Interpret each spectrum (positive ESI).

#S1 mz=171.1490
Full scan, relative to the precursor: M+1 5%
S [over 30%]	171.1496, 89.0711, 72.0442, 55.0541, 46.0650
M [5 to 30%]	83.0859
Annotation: [M+H]+ of C9H18N2O: 3-Cyclohexyl-1,1-dimethylurea, CN(C)C(=O)NC1CCCCC1. (p = 0.92). Observed at 266 s. Energy setting: 50.
Peaks: m/z 171.1496 precursor | m/z 89.0711 C3H9N2O+ loss of C6H10 | m/z 83.0859 C6H11+ loss of C3H8N2O | m/z 72.0442 C3H6NO+ loss of C6H13N | m/z 55.0541 C4H7+ loss of C5H12N2O | m/z 46.0650 C2H8N+ loss of C7H11NO
Candidates for C9H18N2O [M+H]+, with the chance of each: 92% 3-Cyclohexyl-1,1-dimethylurea, CN(C)C(=O)NC1CCCCC1 | 8% not listed

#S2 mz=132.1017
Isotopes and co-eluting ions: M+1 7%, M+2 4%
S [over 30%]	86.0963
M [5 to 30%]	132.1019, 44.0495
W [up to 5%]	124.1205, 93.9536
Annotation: Likely formula C6H13NO2 ([M+H]+, ion C6H14NO2+). (p = 0.91). Observed at 269 s. Energy setting: 50.
Peaks: m/z 132.1019 precursor | m/z 86.0963 C5H12N+ loss of CH2O2 | m/z 44.0495 C2H6N+ loss of C4H8O2
Candidates for C6H13NO2 [M+H]+, with the chance of each: 14% Leucine, CC(C)CC(N)C(=O)O | 3% Norleucine, CCCCC(N)C(=O)O | 83% not listed

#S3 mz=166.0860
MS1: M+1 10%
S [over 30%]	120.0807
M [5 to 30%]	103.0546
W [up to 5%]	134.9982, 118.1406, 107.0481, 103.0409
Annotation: [M+H]+ of C9H11NO2: Phenylalanine, NC(Cc1ccccc1)C(=O)O. Class: Carboxylic acids and derivatives. (p = 0.93). Observed at 267 s. Energy setting: 50.
Peaks: m/z 120.0807 C8H10N+ phenylalanine immonium | m/z 107.0481 C7H7O+ loss of C2H5NO | m/z 103.0546 C8H7+ loss of CH5NO2
Candidates for C9H11NO2 [M+H]+, with the chance of each: 93% Phenylalanine, NC(Cc1ccccc1)C(=O)O | 7% not listed

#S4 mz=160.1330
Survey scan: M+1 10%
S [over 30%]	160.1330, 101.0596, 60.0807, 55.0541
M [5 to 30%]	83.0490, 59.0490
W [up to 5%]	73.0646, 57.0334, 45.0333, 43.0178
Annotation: The ion is C8H18NO2+. (p = 1.00). Observed at 270 s. Energy setting: 50.
Peaks: m/z 160.1330 precursor | m/z 101.0596 C5H9O2+ loss of C3H9N | m/z 83.0490 C5H7O+ loss of C3H11NO | m/z 73.0646 C4H9O+ loss of C4H9NO | m/z 60.0807 C3H10N+ loss of C5H8O2 | m/z 59.0490 C3H7O+ loss of C5H11NO | m/z 57.0334 C3H5O+ loss of C5H13NO | m/z 55.0541 C4H7+ loss of C4H11NO2 | m/z 43.0178 C2H3O+ loss of C6H15NO

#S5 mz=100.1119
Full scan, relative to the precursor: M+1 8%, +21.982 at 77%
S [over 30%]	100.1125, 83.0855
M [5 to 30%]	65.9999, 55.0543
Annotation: The ion is C6H14N+. (p = 1.00). Observed at 265 s. Energy setting: 50.
Peaks: m/z 100.1125 precursor | m/z 83.0855 C6H11+ loss of NH3 | m/z 55.0543 C4H7+ loss of C2H7N

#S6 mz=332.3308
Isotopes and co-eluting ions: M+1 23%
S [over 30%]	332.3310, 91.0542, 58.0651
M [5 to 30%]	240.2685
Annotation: Benzyl-dimethyl-tetradecylammonium, CCCCCCCCCCCCCC[N+](C)(C)Cc1ccccc1 or a close isomer (C23H42N, [M]+). (p = 0.97). Observed at 267 s. Energy setting: 50.
Peaks: m/z 332.3310 precursor | m/z 240.2685 C16H34N+ loss of C7H8 | m/z 91.0542 C7H7+ | m/z 58.0651 C3H8N+
Candidates for C23H42N [M]+, with the chance of each: 97% Benzyl-dimethyl-tetradecylammonium, CCCCCCCCCCCCCC[N+](C)(C)Cc1ccccc1 | 3% not listed

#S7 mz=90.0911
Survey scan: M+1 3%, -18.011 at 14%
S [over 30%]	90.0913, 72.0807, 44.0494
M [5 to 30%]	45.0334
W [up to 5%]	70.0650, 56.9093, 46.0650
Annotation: Likely formula C4H11NO ([M+H]+, ion C4H12NO+). (p = 0.95). Observed at 264 s. Energy setting: 50.
Peaks: m/z 90.0913 precursor | m/z 72.0807 C4H10N+ loss of H2O | m/z 46.0650 C2H8N+ loss of C2H4O | m/z 45.0334 C2H5O+ loss of C2H7N | m/z 44.0494 C2H6N+ loss of C2H6O
Candidates for C4H11NO [M+H]+, with the chance of each: 40% Dimethylethanolamine, CN(C)CCO | 9% 4-Amino-1-butanol, NCCCCO | 4% 3-aminobutan-2-ol, CC(N)C(C)O | 47% not listed

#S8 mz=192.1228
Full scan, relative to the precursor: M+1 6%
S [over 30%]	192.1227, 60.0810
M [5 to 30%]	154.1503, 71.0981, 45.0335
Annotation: The ion is C8H18NO4+. (p = 0.93). Observed at 270 s. Energy setting: 50.
Peaks: m/z 192.1227 precursor | m/z 60.0810 C3H10N+ loss of C5H8O4 | m/z 45.0335 C2H5O+ loss of C6H13NO3

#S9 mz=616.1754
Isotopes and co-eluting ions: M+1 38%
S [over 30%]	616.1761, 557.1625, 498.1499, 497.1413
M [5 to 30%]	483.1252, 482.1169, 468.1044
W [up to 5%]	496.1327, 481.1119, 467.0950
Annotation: No annotation. Observed at 263 s. Energy setting: 50.

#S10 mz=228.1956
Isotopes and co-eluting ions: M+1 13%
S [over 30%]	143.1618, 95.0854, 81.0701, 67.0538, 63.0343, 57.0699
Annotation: The ion is C13H26NO2+. (p = 1.00). Observed at 265 s. Energy setting: 50.
Peaks: m/z 95.0854 C7H11+ loss of C6H15NO2 | m/z 81.0701 C6H9+ loss of C7H17NO2 | m/z 67.0538 C5H7+ loss of C8H19NO2 | m/z 57.0699 C4H9+ loss of C9H17NO2

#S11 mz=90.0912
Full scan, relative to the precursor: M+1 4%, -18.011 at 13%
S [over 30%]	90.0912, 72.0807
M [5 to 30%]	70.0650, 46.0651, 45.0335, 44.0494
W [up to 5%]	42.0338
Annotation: Likely formula C4H11NO ([M+H]+, ion C4H12NO+). (p = 0.95). Observed at 268 s. Energy setting: 50.
Peaks: m/z 90.0912 precursor | m/z 72.0807 C4H10N+ loss of H2O | m/z 46.0651 C2H8N+ loss of C2H4O | m/z 45.0335 C2H5O+ loss of C2H7N | m/z 44.0494 C2H6N+ loss of C2H6O
Candidates for C4H11NO [M+H]+, with the chance of each: 40% Dimethylethanolamine, CN(C)CCO | 9% 4-Amino-1-butanol, NCCCCO | 4% 3-aminobutan-2-ol, CC(N)C(C)O | 47% not listed

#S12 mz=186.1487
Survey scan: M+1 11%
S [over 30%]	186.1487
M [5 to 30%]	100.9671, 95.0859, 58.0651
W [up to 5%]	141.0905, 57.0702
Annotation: The ion is C10H20NO2+. (p = 1.00). Observed at 266 s. Energy setting: 50.
Peaks: m/z 186.1487 precursor | m/z 141.0905 C8H13O2+ loss of C2H7N | m/z 95.0859 C7H11+ loss of C3H9NO2 | m/z 58.0651 C3H8N+ loss of C7H12O2 | m/z 57.0702 C4H9+ loss of C6H11NO2

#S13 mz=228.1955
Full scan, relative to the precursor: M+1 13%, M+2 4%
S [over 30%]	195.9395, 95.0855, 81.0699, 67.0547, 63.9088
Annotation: The ion is C13H26NO2+. (p = 1.00). Observed at 269 s. Energy setting: 50.
Peaks: m/z 95.0855 C7H11+ loss of C6H15NO2 | m/z 81.0699 C6H9+ loss of C7H17NO2 | m/z 67.0547 C5H7+ loss of C8H19NO2

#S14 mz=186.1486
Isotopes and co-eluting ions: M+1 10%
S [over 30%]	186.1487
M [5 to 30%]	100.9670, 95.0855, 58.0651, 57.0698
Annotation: The ion is C10H20NO2+. (p = 1.00). Observed at 270 s. Energy setting: 50.
Peaks: m/z 186.1487 precursor | m/z 95.0855 C7H11+ loss of C3H9NO2 | m/z 58.0651 C3H8N+ loss of C7H12O2 | m/z 57.0698 C4H9+ loss of C6H11NO2

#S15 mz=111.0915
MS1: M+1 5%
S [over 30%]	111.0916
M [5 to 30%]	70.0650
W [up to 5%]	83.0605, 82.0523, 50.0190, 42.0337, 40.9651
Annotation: The ion is C6H11N2+. (p = 1.00). Observed at 268 s. Energy setting: 50.
Peaks: m/z 111.0916 precursor | m/z 83.0605 C4H7N2+ loss of C2H4 | m/z 70.0650 C4H8N+ loss of C2H3N | m/z 42.0337 C2H4N+ loss of C4H7N

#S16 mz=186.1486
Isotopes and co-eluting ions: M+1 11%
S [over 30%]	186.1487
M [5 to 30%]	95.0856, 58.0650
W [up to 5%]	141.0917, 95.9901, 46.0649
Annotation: Likely formula C10H19NO2 ([M+H]+, ion C10H20NO2+). (p = 0.94). Observed at 261 s. Energy setting: 50.
Peaks: m/z 186.1487 precursor | m/z 141.0917 C8H13O2+ loss of C2H7N | m/z 95.0856 C7H11+ loss of C3H9NO2 | m/z 58.0650 C3H8N+ loss of C7H12O2 | m/z 46.0649 C2H8N+ loss of C8H12O2

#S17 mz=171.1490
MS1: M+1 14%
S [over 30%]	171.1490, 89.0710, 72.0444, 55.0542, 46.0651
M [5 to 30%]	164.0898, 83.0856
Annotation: [M+H]+ of C9H18N2O: 3-Cyclohexyl-1,1-dimethylurea, CN(C)C(=O)NC1CCCCC1. (p = 0.92). Observed at 261 s. Energy setting: 50.
Peaks: m/z 171.1490 precursor | m/z 89.0710 C3H9N2O+ loss of C6H10 | m/z 83.0856 C6H11+ loss of C3H8N2O | m/z 72.0444 C3H6NO+ loss of C6H13N | m/z 55.0542 C4H7+ loss of C5H12N2O | m/z 46.0651 C2H8N+ loss of C7H11NO
Candidates for C9H18N2O [M+H]+, with the chance of each: 92% 3-Cyclohexyl-1,1-dimethylurea, CN(C)C(=O)NC1CCCCC1 | 8% not listed

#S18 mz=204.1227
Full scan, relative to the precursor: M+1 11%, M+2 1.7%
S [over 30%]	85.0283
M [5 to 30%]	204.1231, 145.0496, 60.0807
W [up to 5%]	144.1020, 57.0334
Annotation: Putatively Acetylcarnitine (C9H17NO4, [M+H]+): CC(=O)OC(CC(=O)[O-])C[N+](C)(C)C. Observed at 264 s. Energy setting: 50.
Peaks: m/z 204.1231 precursor | m/z 145.0496 C6H9O4+ loss of C3H9N | m/z 144.1020 C7H14NO2+ loss of C2H4O2 | m/z 85.0283 C4H5O2+ acylcarnitine marker | m/z 60.0807 C3H10N+ protonated trimethylamine | m/z 57.0334 C3H5O+ loss of C6H13NO3

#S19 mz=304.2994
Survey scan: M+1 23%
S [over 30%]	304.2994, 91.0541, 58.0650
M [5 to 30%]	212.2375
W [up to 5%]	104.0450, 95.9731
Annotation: The ion is C21H38N+. (p = 1.00). Observed at 270 s. Energy setting: 50.
Peaks: m/z 304.2994 precursor | m/z 212.2375 C14H30N+ loss of C7H8 | m/z 91.0541 C7H7+ | m/z 58.0650 C3H8N+

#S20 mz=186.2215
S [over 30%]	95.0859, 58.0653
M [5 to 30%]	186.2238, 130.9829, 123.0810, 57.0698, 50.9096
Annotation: The ion is C12H28N+. (p = 1.00). Observed at 265 s. Energy setting: 50.
Peaks: m/z 58.0653 C3H8N+ loss of C9H20 | m/z 57.0698 C4H9+ loss of C8H19N

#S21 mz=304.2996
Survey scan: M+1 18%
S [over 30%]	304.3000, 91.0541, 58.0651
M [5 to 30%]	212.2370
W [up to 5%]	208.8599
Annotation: Benzododecinium, CCCCCCCCCCCC[N+](C)(C)Cc1ccccc1 or a close isomer (C21H38N, [M]+). (p = 0.97). Observed at 266 s. Energy setting: 50.
Peaks: m/z 304.3000 precursor | m/z 212.2370 C14H30N+ loss of C7H8 | m/z 91.0541 C7H7+ | m/z 58.0651 C3H8N+
Candidates for C21H38N [M]+, with the chance of each: 97% Benzododecinium, CCCCCCCCCCCC[N+](C)(C)Cc1ccccc1 | 3% not listed

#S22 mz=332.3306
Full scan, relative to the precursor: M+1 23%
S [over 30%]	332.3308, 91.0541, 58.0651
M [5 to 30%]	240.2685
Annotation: Benzyl-dimethyl-tetradecylammonium, CCCCCCCCCCCCCC[N+](C)(C)Cc1ccccc1 or a close isomer (C23H42N, [M]+). (p = 0.97). Observed at 263 s. Energy setting: 50.
Peaks: m/z 332.3308 precursor | m/z 240.2685 C16H34N+ loss of C7H8 | m/z 91.0541 C7H7+ | m/z 58.0651 C3H8N+
Candidates for C23H42N [M]+, with the chance of each: 97% Benzyl-dimethyl-tetradecylammonium, CCCCCCCCCCCCCC[N+](C)(C)Cc1ccccc1 | 3% not listed

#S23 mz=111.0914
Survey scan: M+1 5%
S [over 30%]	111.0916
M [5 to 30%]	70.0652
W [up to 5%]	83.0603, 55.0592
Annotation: The ion is C6H11N2+. (p = 0.99). Observed at 263 s. Energy setting: 50.
Peaks: m/z 111.0916 precursor | m/z 83.0603 C4H7N2+ loss of C2H4 | m/z 70.0652 C4H8N+ loss of C2H3N

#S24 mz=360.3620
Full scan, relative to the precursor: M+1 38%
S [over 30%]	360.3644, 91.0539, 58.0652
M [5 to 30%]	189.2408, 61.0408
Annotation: The ion is C25H46N+. (p = 1.00). Observed at 262 s. Energy setting: 50.
Peaks: m/z 360.3644 precursor | m/z 91.0539 C7H7+ | m/z 58.0652 C3H8N+

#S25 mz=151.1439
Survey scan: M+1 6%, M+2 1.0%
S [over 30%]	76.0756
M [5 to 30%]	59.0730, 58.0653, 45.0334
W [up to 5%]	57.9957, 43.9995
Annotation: The ion is C6H19N2O2+. (p = 1.00). Observed at 263 s. Energy setting: 50.
Peaks: m/z 76.0756 C3H10NO+ loss of C3H9NO | m/z 58.0653 C3H8N+ loss of C3H11NO2 | m/z 45.0334 C2H5O+ loss of C4H14N2O

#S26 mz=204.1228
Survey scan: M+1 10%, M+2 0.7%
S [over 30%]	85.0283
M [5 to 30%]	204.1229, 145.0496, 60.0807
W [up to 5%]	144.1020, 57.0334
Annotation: The ion is C9H18NO4+. (p = 1.00). Observed at 268 s. Energy setting: 50.
Peaks: m/z 204.1229 precursor | m/z 145.0496 C6H9O4+ loss of C3H9N | m/z 85.0283 C4H5O2+ loss of C5H13NO2 | m/z 60.0807 C3H10N+ loss of C6H8O4

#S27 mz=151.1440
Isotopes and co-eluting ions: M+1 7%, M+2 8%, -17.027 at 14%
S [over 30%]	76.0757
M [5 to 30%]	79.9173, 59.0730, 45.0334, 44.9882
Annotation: The ion is C6H19N2O2+. Class: Organonitrogen compounds. (p = 1.00). Observed at 268 s. Energy setting: 50.
Peaks: m/z 76.0757 C3H10NO+ loss of C3H9NO | m/z 45.0334 C2H5O+ loss of C4H14N2O

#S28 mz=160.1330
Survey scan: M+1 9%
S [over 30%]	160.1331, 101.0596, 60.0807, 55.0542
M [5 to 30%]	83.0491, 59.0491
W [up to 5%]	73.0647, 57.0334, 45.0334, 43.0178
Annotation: The ion is C8H18NO2+. (p = 1.00). Observed at 266 s. Energy setting: 50.
Peaks: m/z 160.1331 precursor | m/z 101.0596 C5H9O2+ loss of C3H9N | m/z 83.0491 C5H7O+ loss of C3H11NO | m/z 73.0647 C4H9O+ loss of C4H9NO | m/z 60.0807 C3H10N+ loss of C5H8O2 | m/z 59.0491 C3H7O+ loss of C5H11NO | m/z 57.0334 C3H5O+ loss of C5H13NO | m/z 55.0542 C4H7+ loss of C4H11NO2 | m/z 43.0178 C2H3O+ loss of C6H15NO

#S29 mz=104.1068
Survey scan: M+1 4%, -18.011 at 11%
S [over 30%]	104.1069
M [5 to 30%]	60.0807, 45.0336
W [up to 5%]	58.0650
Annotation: [M]+ of C5H14NO: Choline, C[N+](C)(C)CCO. Class: Organonitrogen compounds. (p = 0.95). Observed at 266 s. Energy setting: 50.
Peaks: m/z 104.1069 precursor | m/z 60.0807 C3H10N+ protonated trimethylamine | m/z 58.0650 C3H8N+ dimethyliminium | m/z 45.0336 C2H5O+ loss of C3H9N
Candidates for C5H14NO [M]+, with the chance of each: 95% Choline, C[N+](C)(C)CCO | 5% not listed

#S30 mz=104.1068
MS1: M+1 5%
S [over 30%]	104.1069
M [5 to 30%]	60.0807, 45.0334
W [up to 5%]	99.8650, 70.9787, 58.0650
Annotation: The ion is C5H14NO+. (p = 1.00). Observed at 261 s. Energy setting: 50.
Peaks: m/z 104.1069 precursor | m/z 60.0807 C3H10N+ loss of C2H4O | m/z 58.0650 C3H8N+ loss of C2H6O | m/z 45.0334 C2H5O+ loss of C3H9N

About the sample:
Organism: Homo sapiens (uninfected)
Acquired on: Thermo Orbitrap Exploris 240
This injection: treatment: vehicle (DMSO); time: 8 h; material: red blood cells; health: uninfected; chromatography: HILIC; Atlantis Premier BEH Z-HILIC (100 x 2.1mm, 1.7um)
Dataset: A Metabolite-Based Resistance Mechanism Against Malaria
